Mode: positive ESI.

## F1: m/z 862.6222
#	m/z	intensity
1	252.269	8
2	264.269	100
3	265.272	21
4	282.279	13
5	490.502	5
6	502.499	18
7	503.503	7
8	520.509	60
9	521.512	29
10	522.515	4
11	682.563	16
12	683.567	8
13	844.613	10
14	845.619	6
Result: Lipid Hex2Cer 18:1;O2/16:0 (C46H87NO13, [M+H]+), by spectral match. Belongs to dihexosylceramide. It comes off at 10.0 min.
Peaks:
- 252.269: C17H34N+
- 264.269: C18H34N+
- 282.279: C18H36NO+
- 490.502: C33H64NO+
- 502.499: C34H64NO+
- 520.509: C34H66NO2+
- 682.563: C40H76NO7+
- 844.613: C46H86NO12+

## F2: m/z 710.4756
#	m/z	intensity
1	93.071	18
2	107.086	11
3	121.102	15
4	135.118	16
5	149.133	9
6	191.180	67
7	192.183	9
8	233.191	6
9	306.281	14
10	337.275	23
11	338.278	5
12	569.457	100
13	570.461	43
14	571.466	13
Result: [M+H]+ of PE 34:5, C39H68NO8P (rule-based lipid annotation). It comes off at 10.0 min.
Peaks:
- 107.086: C8H11+
- 121.102: C9H13+
- 135.118: C10H15+
- 149.133: C11H17+
- 191.180: C14H23+
- 233.191: C16H25O+
- 306.281: C20H36NO+
- 337.275: C21H37O3+
- 569.457: C37H61O4+

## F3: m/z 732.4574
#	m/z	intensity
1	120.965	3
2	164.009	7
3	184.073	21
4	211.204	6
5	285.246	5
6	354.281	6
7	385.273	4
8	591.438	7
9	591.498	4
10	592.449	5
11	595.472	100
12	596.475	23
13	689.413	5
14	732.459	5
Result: Ion formula C39H68NNaO8P+; adduct and structure open. Class: Glycerophospholipids. Another ion of the same compound would help confirm this. It comes off at 10.1 min.
Peaks:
- 164.009: C2H8NNaO4P+
- 354.281: C24H36NO+
- 595.472: C37H64NaO4+
- 732.459: precursor

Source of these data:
Source given for the study: food metagenome
Mass spectrometer: maXis
Study design: A large collection of diverse food and beverage samples analysed by untargeted LC-MS/MS under the Global FoodOmics protocol. The data are used to build a food chemical inventory and molecular family trees (Qemistree). There is no experimental intervention.
Material: egg yolk, raw
Method: dilution 5x
Dataset: GFOP - subsets - Qemistree
MassIVE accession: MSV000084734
